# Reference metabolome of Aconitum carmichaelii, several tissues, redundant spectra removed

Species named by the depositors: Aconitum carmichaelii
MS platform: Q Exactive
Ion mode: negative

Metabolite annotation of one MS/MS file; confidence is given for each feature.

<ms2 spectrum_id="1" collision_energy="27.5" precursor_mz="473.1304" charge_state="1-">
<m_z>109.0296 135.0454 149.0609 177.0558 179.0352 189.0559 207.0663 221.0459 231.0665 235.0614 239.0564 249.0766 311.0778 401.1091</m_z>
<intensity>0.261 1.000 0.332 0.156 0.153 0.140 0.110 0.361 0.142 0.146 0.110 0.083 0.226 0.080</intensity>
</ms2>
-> C20H25O13-; most likely C20H26O13 as [M-H]-. No structure assigned. Confidence 0.95.
Assigned peaks: 109.0296: C6H5O2- | 135.0454: C8H7O2- | 149.0609: C9H9O2- | 177.0558: C10H9O3- | 179.0352: C9H7O4- | 189.0559: C11H9O3- | 207.0663: C11H11O4- | 221.0459: C11H9O5- | 231.0665: C13H11O4- | 235.0614: C12H11O5- | 239.0564: C11H11O6- | 249.0766: C13H13O5- | 311.0778: C14H15O8- | 401.1091: C17H21O11-

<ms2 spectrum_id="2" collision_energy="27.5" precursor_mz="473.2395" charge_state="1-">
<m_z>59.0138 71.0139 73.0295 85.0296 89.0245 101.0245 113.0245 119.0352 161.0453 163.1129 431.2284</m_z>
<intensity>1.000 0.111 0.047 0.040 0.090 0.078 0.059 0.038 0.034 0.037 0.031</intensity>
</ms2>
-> Composition C23H37O10-; not identified further. Likely class: Prenol lipids. Confidence 0.99.
Assigned peaks: 59.0138: C2H3O2- | 71.0139: C3H3O2- | 73.0295: C3H5O2- | 85.0296: C4H5O2- | 89.0245: C3H5O3- | 101.0245: C4H5O3- | 113.0245: C5H5O3-

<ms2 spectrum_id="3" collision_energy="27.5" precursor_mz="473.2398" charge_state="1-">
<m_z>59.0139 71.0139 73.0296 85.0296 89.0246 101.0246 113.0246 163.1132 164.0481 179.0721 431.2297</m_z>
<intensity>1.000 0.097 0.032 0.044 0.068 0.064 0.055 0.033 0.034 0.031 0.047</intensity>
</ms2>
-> Level 3: related to the [M-H]- ion of Geranyl 6-O-alpha-L-arabinofuranosyl-beta-D-glucopyranoside, CC(C)=CCCC(C)=CCOC1OC(COC2OC(CO)C(O)C2O)C(O)C(O)C1O, with +C2H2 (+26.0157 Da). That gives C23H38O10 ([M-H]-). Suggests C2H2 more (two carbons and a double bond). The link is tentative.
Assigned peaks: 59.0139: C2H3O2- | 71.0139: C3H3O2- | 73.0296: C3H5O2- | 85.0296: C4H5O2- | 89.0246: C3H5O3- | 101.0246: C4H5O3- | 113.0246: C5H5O3-

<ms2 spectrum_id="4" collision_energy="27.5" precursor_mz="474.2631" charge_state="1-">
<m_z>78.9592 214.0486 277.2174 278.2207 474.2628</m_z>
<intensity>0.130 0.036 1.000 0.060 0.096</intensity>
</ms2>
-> [M-H]- of LPE 18:3, C23H42NO7P (rule-based lipid annotation).
Assigned peaks: 78.9592: O3P- | 277.2174: C18H29O2- | 474.2628: precursor

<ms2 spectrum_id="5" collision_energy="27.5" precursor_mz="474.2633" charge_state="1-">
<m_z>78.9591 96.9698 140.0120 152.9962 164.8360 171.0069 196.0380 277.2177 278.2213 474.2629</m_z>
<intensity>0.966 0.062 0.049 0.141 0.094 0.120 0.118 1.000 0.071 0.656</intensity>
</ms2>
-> Fragments are those of a lysophosphatidylethanolamine. Mass fits LPE 18:3, C23H42NO7P, as [M-H]-. Double-bond position and branching are not determined.
Assigned peaks: 78.9591: O3P- | 96.9698: H2O4P- | 140.0120: C2H7NO4P- | 152.9962: C3H6O5P- | 171.0069: C3H8O6P- | 196.0380: C5H11NO5P- | 277.2177: C18H29O2- | 474.2629: precursor

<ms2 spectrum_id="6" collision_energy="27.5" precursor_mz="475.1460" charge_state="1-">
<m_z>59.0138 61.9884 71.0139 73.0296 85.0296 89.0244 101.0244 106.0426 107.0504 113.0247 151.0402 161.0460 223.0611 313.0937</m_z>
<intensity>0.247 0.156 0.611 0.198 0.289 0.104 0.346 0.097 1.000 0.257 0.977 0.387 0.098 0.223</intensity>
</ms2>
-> Composition C20H27O13-; not identified further. Confidence 0.98.
Assigned peaks: 59.0138: C2H3O2- | 71.0139: C3H3O2- | 73.0296: C3H5O2- | 85.0296: C4H5O2- | 89.0244: C3H5O3- | 101.0244: C4H5O3- | 107.0504: C7H7O- | 113.0247: C5H5O3- | 151.0402: C8H7O3- | 161.0460: C6H9O5- | 223.0611: C11H11O5- | 313.0937: C14H17O8-

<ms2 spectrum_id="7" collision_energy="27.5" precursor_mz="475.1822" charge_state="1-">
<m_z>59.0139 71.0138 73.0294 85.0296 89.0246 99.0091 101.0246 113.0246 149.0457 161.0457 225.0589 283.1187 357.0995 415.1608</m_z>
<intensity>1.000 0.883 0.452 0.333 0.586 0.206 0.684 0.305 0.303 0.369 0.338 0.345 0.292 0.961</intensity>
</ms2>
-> Composition C21H31O12-; not identified further. Confidence 1.00.
Assigned peaks: 59.0139: C2H3O2- | 71.0138: C3H3O2- | 73.0294: C3H5O2- | 85.0296: C4H5O2- | 89.0246: C3H5O3- | 99.0091: C4H3O3- | 101.0246: C4H5O3- | 113.0246: C5H5O3- | 149.0457: C5H9O5- | 161.0457: C6H9O5- | 283.1187: C14H19O6- | 357.0995: C19H17O7- | 415.1608: C19H27O10-

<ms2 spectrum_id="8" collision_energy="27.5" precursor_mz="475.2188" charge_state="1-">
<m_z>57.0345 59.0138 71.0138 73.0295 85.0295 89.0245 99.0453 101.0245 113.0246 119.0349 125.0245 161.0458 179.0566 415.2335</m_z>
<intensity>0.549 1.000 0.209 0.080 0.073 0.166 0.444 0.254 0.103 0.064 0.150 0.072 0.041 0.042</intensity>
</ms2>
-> Composition C22H35O11-; not identified further. Likely class: Saccharolipids. Confidence 1.00.
Assigned peaks: 57.0345: C3H5O- | 59.0138: C2H3O2- | 71.0138: C3H3O2- | 73.0295: C3H5O2- | 85.0295: C4H5O2- | 89.0245: C3H5O3- | 99.0453: C5H7O2- | 101.0245: C4H5O3- | 113.0246: C5H5O3- | 119.0349: C4H7O4- | 125.0245: C6H5O3- | 161.0458: C6H9O5- | 179.0566: C6H11O6-
